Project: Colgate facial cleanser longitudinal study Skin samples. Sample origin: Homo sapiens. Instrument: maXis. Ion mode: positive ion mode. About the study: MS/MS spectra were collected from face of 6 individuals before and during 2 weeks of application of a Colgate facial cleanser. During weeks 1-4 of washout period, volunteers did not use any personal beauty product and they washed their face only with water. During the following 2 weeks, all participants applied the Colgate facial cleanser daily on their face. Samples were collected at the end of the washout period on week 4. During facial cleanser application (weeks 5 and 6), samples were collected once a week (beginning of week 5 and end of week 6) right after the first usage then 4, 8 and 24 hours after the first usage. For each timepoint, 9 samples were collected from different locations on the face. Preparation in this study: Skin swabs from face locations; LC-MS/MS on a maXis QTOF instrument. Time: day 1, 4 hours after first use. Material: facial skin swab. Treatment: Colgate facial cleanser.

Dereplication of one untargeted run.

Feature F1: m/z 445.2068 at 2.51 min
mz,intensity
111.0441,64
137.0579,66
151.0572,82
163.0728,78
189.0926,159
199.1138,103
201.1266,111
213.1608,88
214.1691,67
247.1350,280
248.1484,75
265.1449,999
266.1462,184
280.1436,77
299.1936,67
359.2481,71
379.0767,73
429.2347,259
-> The ion is C21H33O10+. (p = 0.94).
Peak assignments: m/z 265.1449 C15H21O4+ (loss of C6H12O6); m/z 247.1350 C15H19O3+ (loss of C6H14O7); m/z 201.1266 C14H17O+; m/z 189.0926 C12H13O2+; m/z 111.0441 C6H7O2+

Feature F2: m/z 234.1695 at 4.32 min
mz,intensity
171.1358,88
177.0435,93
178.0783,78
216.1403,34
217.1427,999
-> The ion is C11H24NO4+. (p = 0.95).
Peak assignments: m/z 217.1427 C11H21O4+ (loss of NH3)

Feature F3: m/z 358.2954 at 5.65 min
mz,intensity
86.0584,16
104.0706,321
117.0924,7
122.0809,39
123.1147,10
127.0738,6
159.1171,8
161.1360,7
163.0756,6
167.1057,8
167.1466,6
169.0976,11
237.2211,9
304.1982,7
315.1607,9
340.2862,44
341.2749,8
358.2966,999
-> The ion is C20H40NO4+. (p = 0.99).
Peak assignments: m/z 358.2966 precursor; m/z 340.2862 C20H38NO3+ (loss of H2O); m/z 122.0809 C4H12NO3+; m/z 104.0706 C4H10NO2+

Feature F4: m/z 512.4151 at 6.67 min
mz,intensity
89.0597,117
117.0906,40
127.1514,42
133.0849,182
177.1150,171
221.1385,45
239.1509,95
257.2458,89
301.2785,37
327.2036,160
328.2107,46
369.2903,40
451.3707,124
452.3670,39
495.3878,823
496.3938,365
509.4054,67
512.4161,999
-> The ion is C26H58NO8+. Likely class: Organooxygen compounds. (p = 0.99).
Peak assignments: m/z 512.4161 precursor; m/z 495.3878 C26H55O8+ (loss of NH3); m/z 327.2036 C14H31O8+ (loss of C12H27N); m/z 257.2458 C16H33O2+; m/z 221.1385 C10H21O5+; m/z 133.0849 C6H13O3+; m/z 117.0906 C6H13O2+; m/z 89.0597 C4H9O2+

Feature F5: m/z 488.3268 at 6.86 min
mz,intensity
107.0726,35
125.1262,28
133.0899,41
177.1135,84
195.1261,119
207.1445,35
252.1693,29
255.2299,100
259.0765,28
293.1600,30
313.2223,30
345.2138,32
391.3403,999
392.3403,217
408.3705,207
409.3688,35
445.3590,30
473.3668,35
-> The ion is C22H50NO8S+. Likely class: Organic sulfuric acids and derivatives. (p = 0.92).
Peak assignments: m/z 392.3403 C21H46NO5+ (loss of CH4O3S); m/z 391.3403 C22H47O5+ (loss of H3NO3S); m/z 255.2299 C16H31O2+; m/z 177.1135 C8H17O4+

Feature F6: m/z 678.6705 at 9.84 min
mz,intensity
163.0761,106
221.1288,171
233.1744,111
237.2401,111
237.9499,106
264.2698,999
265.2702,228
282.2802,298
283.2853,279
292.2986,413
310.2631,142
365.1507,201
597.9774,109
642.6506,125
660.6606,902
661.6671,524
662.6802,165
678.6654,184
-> Level 3: Cer 44:1;O2 | C44H87NO3 | [M+H]+.
Peak assignments: m/z 660.6606 C44H86NO2+ (loss of H2O); m/z 642.6506 C44H84NO+ (loss of 2 H2O); m/z 292.2986 C20H38N+; m/z 282.2802 C18H36NO+; m/z 264.2698 C18H34N+
